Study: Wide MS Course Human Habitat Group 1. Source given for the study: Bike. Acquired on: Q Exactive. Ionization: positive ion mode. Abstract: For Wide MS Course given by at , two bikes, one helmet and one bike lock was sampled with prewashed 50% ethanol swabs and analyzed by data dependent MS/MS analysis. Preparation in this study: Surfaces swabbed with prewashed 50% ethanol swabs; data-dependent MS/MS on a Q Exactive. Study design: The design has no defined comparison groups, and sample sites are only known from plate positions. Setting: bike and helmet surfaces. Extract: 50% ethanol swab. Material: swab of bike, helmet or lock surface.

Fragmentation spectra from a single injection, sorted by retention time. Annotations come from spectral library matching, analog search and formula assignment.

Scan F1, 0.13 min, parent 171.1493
(81.0713,4)|(83.0861,18) [C6H11+ (C3H8N2O lost)]|(89.0714,66) [C3H9N2O+ (C6H10 lost)]|(93.0713,4)|(97.1027,5)|(99.0455,4)|(107.0869,4)|(111.0444,7)|(139.0391,11)|(171.1492,100) [precursor]
Result: Likely formula C9H18N2O ([M+H]+, ion C9H19N2O+).
Structure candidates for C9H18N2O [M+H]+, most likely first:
  3-Cyclohexyl-1,1-dimethylurea, CN(C)C(=O)NC1CCCCC1: 0.25
  1-Cyclohexyl-3-ethylurea, CCNC(=O)NC1CCCCC1: 0.05
  something else: 0.70

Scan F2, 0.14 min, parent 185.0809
(83.0860,26) [C6H11+]|(88.0229,42)|(95.0868,15)|(97.1024,17)|(125.0600,53) [C7H9O2+ (C2H4O2 lost)]|(153.0546,100) [C8H9O3+ (CH4O lost)]|(154.0625,25) [C8H10O3+•]|(155.0361,20)|(170.0572,98) [C8H10O4+•]|(185.0811,32) [precursor]
Result: Likely formula C9H12O4 ([M+H]+, ion C9H13O4+).

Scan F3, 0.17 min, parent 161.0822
(79.0305,11)|(93.0452,55) [C5H5N2+ (C3H4N2 lost)]|(95.0609,17) [C5H7N2+ (C3H2N2 lost)]|(96.0448,21)|(105.0339,16)|(119.0606,17) [C7H7N2+ (CH2N2 lost)]|(120.0558,85) [C6H6N3+ (C2H3N lost)]|(121.0642,26) [C6H7N3+•]|(134.0713,18) [C7H8N3+ (HCN lost)]|(161.0822,100) [precursor]
Result: Composition C8H9N4+; not identified further.

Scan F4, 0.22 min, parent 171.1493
(83.0503,4)|(83.0861,16) [C6H11+ (C3H8N2O lost)]|(89.0715,72) [C3H9N2O+ (C6H10 lost)]|(93.0712,5)|(95.0870,4)|(97.1027,5)|(107.0871,5)|(111.0445,8)|(139.0391,9)|(171.1491,100) [precursor]
Result: Likely formula C9H18N2O ([M+H]+, ion C9H19N2O+).
Structure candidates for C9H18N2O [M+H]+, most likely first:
  3-Cyclohexyl-1,1-dimethylurea, CN(C)C(=O)NC1CCCCC1: 0.25
  1-Cyclohexyl-3-ethylurea, CCNC(=O)NC1CCCCC1: 0.05
  something else: 0.70

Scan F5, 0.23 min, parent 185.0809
(83.0864,29) [C6H11+]|(88.0222,43)|(97.1027,35)|(125.0599,39) [C7H9O2+ (C2H4O2 lost)]|(153.0207,17)|(153.0546,76) [C8H9O3+ (CH4O lost)]|(154.0623,16) [C8H10O3+•]|(155.0361,15)|(170.0573,100) [C8H10O4+•]|(185.0837,31)
Result: Likely formula C9H12O4 ([M+H]+, ion C9H13O4+).

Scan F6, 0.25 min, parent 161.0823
(79.0297,12) [C4H3N2+ (C4H6N2 lost)]|(93.0452,57) [C5H5N2+ (C3H4N2 lost)]|(95.0619,19)|(96.0449,22)|(105.0338,19)|(119.0620,21)|(120.0559,87) [C6H6N3+ (C2H3N lost)]|(121.0643,26) [C6H7N3+•]|(134.0730,17)|(161.0822,100) [precursor]
Result: Composition C8H9N4+; not identified further.

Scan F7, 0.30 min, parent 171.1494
(83.0861,16) [C6H11+ (C3H8N2O lost)]|(89.0715,74) [C3H9N2O+ (C6H10 lost)]|(95.0504,2)|(95.0867,3)|(97.1024,2)|(107.0869,2)|(111.0445,7)|(125.0607,4)|(139.0390,14)|(171.1492,100) [precursor]
Result: Likely formula C9H18N2O ([M+H]+, ion C9H19N2O+).
Structure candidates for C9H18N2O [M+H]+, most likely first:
  3-Cyclohexyl-1,1-dimethylurea, CN(C)C(=O)NC1CCCCC1: 0.25
  1-Cyclohexyl-3-ethylurea, CCNC(=O)NC1CCCCC1: 0.05
  something else: 0.70

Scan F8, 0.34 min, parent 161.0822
(93.0452,58) [C5H5N2+ (C3H4N2 lost)]|(95.0608,18) [C5H7N2+ (C3H2N2 lost)]|(96.0449,23)|(105.0339,21)|(111.0557,10)|(119.0606,17) [C7H7N2+ (CH2N2 lost)]|(120.0559,92) [C6H6N3+ (C2H3N lost)]|(121.0644,25) [C6H7N3+•]|(134.0713,19) [C7H8N3+ (HCN lost)]|(161.0822,100) [precursor]
Result: Composition C8H9N4+; not identified further.

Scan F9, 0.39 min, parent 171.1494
(81.0712,2)|(83.0869,13)|(89.0715,73) [C3H9N2O+ (C6H10 lost)]|(95.0864,2)|(107.0865,2)|(111.0442,9)|(113.0242,3)|(139.0389,9)|(153.0927,4)|(171.1491,100) [precursor]
Result: Likely formula C9H18N2O ([M+H]+, ion C9H19N2O+).
Structure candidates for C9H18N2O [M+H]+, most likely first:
  3-Cyclohexyl-1,1-dimethylurea, CN(C)C(=O)NC1CCCCC1: 0.25
  1-Cyclohexyl-3-ethylurea, CCNC(=O)NC1CCCCC1: 0.05
  something else: 0.70

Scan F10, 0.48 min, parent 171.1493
(81.0710,4)|(83.0861,17) [C6H11+ (C3H8N2O lost)]|(89.0715,70) [C3H9N2O+ (C6H10 lost)]|(107.0871,4)|(111.0457,6)|(111.0816,2)|(125.0606,2)|(125.0974,2)|(139.0390,10)|(171.1492,100) [precursor]
Result: Likely formula C9H18N2O ([M+H]+, ion C9H19N2O+).
Structure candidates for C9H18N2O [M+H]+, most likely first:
  3-Cyclohexyl-1,1-dimethylurea, CN(C)C(=O)NC1CCCCC1: 0.25
  1-Cyclohexyl-3-ethylurea, CCNC(=O)NC1CCCCC1: 0.05
  something else: 0.70

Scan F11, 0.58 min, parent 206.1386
(76.0763,100) [C3H10NO+]|(85.0653,5) [C5H9O+]|(95.0496,7) [C6H7O+]|(102.0553,29) [C4H8NO2+]|(103.0758,6) [C5H11O2+]|(120.0809,11)|(170.1175,21) [C9H16NO2+ (2 H2O lost)]|(188.1280,43) [C9H18NO3+ (H2O lost)]|(189.1313,6)|(206.1386,86) [precursor]
Result: Formula C9H19NO4, ion [M+H]+. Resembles Dexpanthenol (C(O)C(C)(C)C(O)C(=O)NCCCO) but not peak for peak; possibly an isomer.

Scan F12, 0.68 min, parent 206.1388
(76.0763,100) [C3H10NO+]|(77.0796,4)|(85.0653,5) [C5H9O+]|(95.0495,5) [C6H7O+]|(102.0553,29) [C4H8NO2+ from *C(=O)NCCCO]|(103.0757,7) [C5H11O2+ from *C(O)C(C)(C)CO]|(170.1174,21) [C9H16NO2+ (2 H2O lost)]|(188.1280,43) [C9H18NO3+ (H2O lost)]|(189.1314,5)|(206.1385,90) [precursor]
Result: C9H19NO4, seen as [M+H]+. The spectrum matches Dexpanthenol, CC(C)(CO)C(O)C(=O)NCCCO (MSI level 2). No standard was run, so an isomer is possible.

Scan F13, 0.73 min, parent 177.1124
(81.0705,7) [C6H9+ (C2H8O4 lost)]|(91.0548,4)|(95.0860,7) [C7H11+ (CH6O4 lost)]|(97.0652,100) [C6H9O+ (C2H8O3 lost)]|(98.0685,8)|(119.0494,11)|(123.0806,11) [C8H11O+ (3 H2O lost)]|(128.9511,4)|(141.0910,77) [C8H13O2+ (2 H2O lost)]|(142.0943,8)
Result: Likely formula C8H16O4 ([M+H]+, ion C8H17O4+).
Structure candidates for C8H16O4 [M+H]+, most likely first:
  CC(O)C1(O)CCC(O)OC1C (in silico): 0.18
  2,3-Dihydropyrenophorolic acid, CC(O)CCC(O)CCC(=O)O: 0.04
  something else: 0.78

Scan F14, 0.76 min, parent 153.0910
(81.0704,29) [C6H9+ (C3H4O2 lost)]|(95.0496,100) [C6H7O+ (C3H6O lost)]|(109.0651,43) [C7H9O+ (C2H4O lost)]|(111.0444,55) [C6H7O2+ (C3H6 lost)]|(111.0807,53) [C7H11O+ (C2H2O lost)]|(113.9639,96)|(125.0599,30) [C7H9O2+ (C2H4 lost)]|(130.9819,34)|(131.9742,44)|(153.0905,32) [precursor]
Result: Composition C9H13O2+; not identified further.

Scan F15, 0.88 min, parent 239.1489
(89.0602,100) [C4H9O2+]|(90.0635,5)|(95.0496,2)|(107.0705,3)|(133.0860,46) [C6H13O3+]|(134.0892,3)|(151.0966,3)|(177.1121,4) [C8H17O4+ (C2H6O2 lost)]|(195.1226,10) [C8H19O5+ (C2H4O lost)]|(239.1487,9) [precursor]
Result: Composition C10H23O6+; not identified further. Class: Organooxygen compounds. May be an in-source fragment.

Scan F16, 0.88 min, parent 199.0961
(93.0703,35) [C7H9+]|(95.0496,100) [C6H7O+]|(99.0445,58) [C5H7O2+]|(123.0442,71) [C7H7O2+ (C3H8O2 lost)]|(135.0822,46)|(139.0753,84) [C8H11O2+ (C2H4O2 lost)]|(140.0469,56) [C7H8O3+•]|(163.0752,40) [C10H11O2+ (2 H2O lost)]|(181.0884,43)|(199.0950,38) [precursor]
Result: Likely formula C10H14O4 ([M+H]+, ion C10H15O4+).

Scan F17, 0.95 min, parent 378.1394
(85.0290,11) [C4H5O2+]|(95.0497,5) [C6H7O+]|(123.0443,14) [C7H7O2+]|(140.0468,50) [C7H8O3+•]|(141.0521,5)|(155.0703,63) [C8H11O3+]|(156.0760,7)|(181.0522,10) [C12H7NO+•]|(199.0601,100) [C9H11O5+]|(200.0665,12)
Result: [M+NH4]+ of C15H20O10: Glucosyringic acid, COc1cc(C(=O)O)cc(OC)c1OC1OC(CO)C(O)C(O)C1O, or an isomer much like it. Class: Tannins.
Structure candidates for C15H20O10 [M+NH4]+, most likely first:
  Glucosyringic acid, COc1cc(C(=O)O)cc(OC)c1OC1OC(CO)C(O)C(O)C1O: 0.40
  Benzoic acid + 1O, 2MeO, O-Hex, COc1cc(C(=O)OC2OC(CO)C(O)C(O)C2O)cc(OC)c1O: 0.12
  something else: 0.48

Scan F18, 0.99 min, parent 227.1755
(96.0812,19) [C6H10N+]|(113.1076,4) [C6H13N2+]|(114.0916,14) [C6H12NO+]|(116.0709,3) [C5H10NO2+]|(139.0726,4)|(167.0701,4)|(183.1133,2) [C9H15N2O2+ (C3H8 lost)]|(209.1648,21) [C12H21N2O+ (H2O lost)]|(210.1677,4)|(227.1753,100) [precursor]
Result: Composition C12H23N2O2+; not identified further.

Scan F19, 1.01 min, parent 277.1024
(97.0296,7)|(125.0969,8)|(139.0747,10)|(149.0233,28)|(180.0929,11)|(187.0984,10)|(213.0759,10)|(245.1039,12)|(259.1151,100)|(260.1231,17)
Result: Not annotated.

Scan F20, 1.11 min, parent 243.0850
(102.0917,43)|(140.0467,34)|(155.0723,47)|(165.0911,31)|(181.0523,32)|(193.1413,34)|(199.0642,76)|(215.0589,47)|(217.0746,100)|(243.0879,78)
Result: Not annotated.

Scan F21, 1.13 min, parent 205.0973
(118.0653,8) [C8H8N+ (C3H5NO2 lost)]|(132.0808,4) [C9H10N+ (C2H3NO2 lost)]|(144.0808,12) [C10H10N+ (CH3NO2 lost)]|(146.0600,72) [C9H8NO+ (C2H5NO lost)]|(147.0634,8)|(159.0916,8) [C10H11N2+ (CH2O2 lost)]|(170.0599,4) [C11H8NO+ (H2O + NH3 lost)]|(188.0705,100) [C11H10NO2+ (NH3 lost)]|(189.0739,15)
Result: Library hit: Tryptophan; C11H12N2O2; [M+H]+; NC(Cc1c[nH]c2ccccc12)C(=O)O. The isomer O=C(O)CNCc1c[nH]c2ccccc12 fits about as well.

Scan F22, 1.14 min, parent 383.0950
(114.0927,3)|(127.0403,3)|(151.0757,3) [C9H11O2+]|(181.0860,7) [C10H13O3+]|(185.0449,21) [C8H9O5+]|(221.0453,12) [C11H9O5+]|(225.1130,15) [C12H17O4+]|(241.8798,3)|(281.0228,4)|(383.0944,100) [precursor]
Result: Likely formula C15H20O10 ([M+Na]+, ion C15H20NaO10+).
Structure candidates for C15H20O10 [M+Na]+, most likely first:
  Glucosyringic acid, COc1cc(C(=O)O)cc(OC)c1OC1OC(CO)C(O)C(O)C1O: 0.05
  Benzoic acid + 1O, 2MeO, O-Hex, COc1cc(C(=O)OC2OC(CO)C(O)C(O)C2O)cc(OC)c1O: 0.05
  something else: 0.90

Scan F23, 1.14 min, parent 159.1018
(81.0704,18) [C6H9+ (C2H6O3 lost)]|(97.0652,100) [C6H9O+ (C2H6O2 lost)]|(99.0808,26) [C6H11O+ (C2H4O2 lost)]|(113.9639,27)|(114.0916,16)|(128.9508,21)|(131.9743,10)|(135.9453,11)|(141.0909,46) [C8H13O2+ (H2O lost)]|(146.9612,13)
Result: Likely formula C8H14O3 ([M+H]+, ion C8H15O3+).

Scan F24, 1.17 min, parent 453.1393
(85.0299,12)|(123.0442,51) [C7H7O2+]|(136.0770,9)|(139.0388,100) [C7H7O3+]|(147.0459,18)|(151.0409,4)|(163.0404,5)|(165.0546,22) [C9H9O3+]|(265.0730,4)|(291.0860,18) [C15H15O6+]
Result: Likely formula C21H24O11 ([M+H]+, ion C21H25O11+).
Structure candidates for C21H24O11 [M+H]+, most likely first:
  Catechin 7-O-glucopyranoside, OCC1OC(Oc2cc(O)c3c(c2)OC(c2ccc(O)c(O)c2)C(O)C3)C(O)C(O)C1O: 0.50
  Catechin-5-O-glucoside, OCC1OC(Oc2cc(O)cc3c2CC(O)C(c2ccc(O)c(O)c2)O3)C(O)C(O)C1O: 0.17
  Catechin 4'-O-glucopyranoside, OCC1OC(Oc2ccc(C3Oc4cc(O)cc(O)c4CC3O)cc2O)C(O)C(O)C1O: 0.07
  Catechin 3'-glucoside, OCC1OC(Oc2cc(C3Oc4cc(O)cc(O)c4CC3O)ccc2O)C(O)C(O)C1O: 0.05
  something else: 0.21

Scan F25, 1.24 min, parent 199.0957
(95.0496,100) [C6H7O+]|(123.0821,70)|(128.9509,38)|(135.0805,54) [C9H11O+ (CH2O2 + H2O lost)]|(139.0752,36) [C8H11O2+ (C2H4O2 lost)]|(140.0468,74) [C7H8O3+•]|(153.0931,43)|(155.0701,34) [C8H11O3+ (C2H4O lost)]|(181.0858,64) [C10H13O3+ (H2O lost)]|(199.0948,38) [precursor]
Result: Likely formula C10H14O4 ([M+H]+, ion C10H15O4+).

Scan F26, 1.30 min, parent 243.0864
(102.0917,24)|(123.0442,21) [C7H7O2+]|(140.0467,57) [C7H8O3+•]|(155.0701,100) [C8H11O3+ (C3H4O3 lost)]|(165.0545,22) [C9H9O3+ (C2H6O3 lost)]|(181.0494,67) [C9H9O4+ (C2H6O2 lost)]|(193.0495,31) [C10H9O4+ (CH6O2 lost)]|(207.0653,30) [C11H11O4+ (2 H2O lost)]|(215.0590,26)|(225.0756,23) [C11H13O5+ (H2O lost)]
Result: Likely formula C11H14O6 ([M+H]+, ion C11H15O6+).
Structure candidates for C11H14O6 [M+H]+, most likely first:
  2,3-dihydroxy-1-(4-hydroxy-3,5-dimethoxyphenyl)propan-1-one, COc1cc(C(=O)C(O)CO)cc(OC)c1O: 0.48
  methyl 2-hydroxy-2-(4-hydroxy-3,5-dimethoxyphenyl)acetate, COC(=O)C(O)c1cc(OC)c(O)c(OC)c1: 0.04
  something else: 0.48

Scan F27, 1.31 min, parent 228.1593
(86.0969,17) [C5H12N+]|(100.1124,100) [C6H14N+]|(101.1157,17)|(114.0915,14) [C6H12NO+]|(116.0708,28) [C5H10NO2+]|(123.0805,73) [C8H11O+]|(151.0390,34)|(165.0909,57) [C10H13O2+ (C2H9NO lost)]|(171.1015,33) [C9H15O3+ (C3H7N lost)]|(209.1651,29)
Result: Composition C12H22NO3+; not identified further.

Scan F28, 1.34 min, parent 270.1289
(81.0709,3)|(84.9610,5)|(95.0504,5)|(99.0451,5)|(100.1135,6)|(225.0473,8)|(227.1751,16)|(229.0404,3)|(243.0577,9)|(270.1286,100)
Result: No confident match or formula.

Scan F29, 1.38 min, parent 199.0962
(93.0704,18) [C7H9+]|(95.0496,38) [C6H7O+]|(99.0445,13) [C5H7O2+]|(102.0917,19)|(121.0650,20) [C8H9O+ (C2H6O3 lost)]|(135.0805,15) [C9H11O+ (CH2O2 + H2O lost)]|(153.0910,13) [C9H13O2+ (CH2O2 lost)]|(163.0752,13) [C10H11O2+ (2 H2O lost)]|(181.0859,100) [C10H13O3+ (H2O lost)]|(182.0894,13)
Result: Composition C10H15O4+; not identified further.

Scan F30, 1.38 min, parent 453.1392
(85.0289,14) [C4H5O2+]|(123.0442,53) [C7H7O2+]|(124.0491,5)|(139.0389,100) [C7H7O3+]|(140.0425,9)|(147.0460,11)|(165.0547,22) [C9H9O3+]|(207.0680,5)|(273.0800,6)|(291.0860,20) [C15H15O6+]
Result: Likely formula C21H24O11 ([M+H]+, ion C21H25O11+).
Structure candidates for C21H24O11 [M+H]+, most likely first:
  Catechin 7-O-glucopyranoside, OCC1OC(Oc2cc(O)c3c(c2)OC(c2ccc(O)c(O)c2)C(O)C3)C(O)C(O)C1O: 0.50
  Catechin-5-O-glucoside, OCC1OC(Oc2cc(O)cc3c2CC(O)C(c2ccc(O)c(O)c2)O3)C(O)C(O)C1O: 0.17
  Catechin 4'-O-glucopyranoside, OCC1OC(Oc2ccc(C3Oc4cc(O)cc(O)c4CC3O)cc2O)C(O)C(O)C1O: 0.07
  Catechin 3'-glucoside, OCC1OC(Oc2cc(C3Oc4cc(O)cc(O)c4CC3O)ccc2O)C(O)C(O)C1O: 0.05
  something else: 0.21
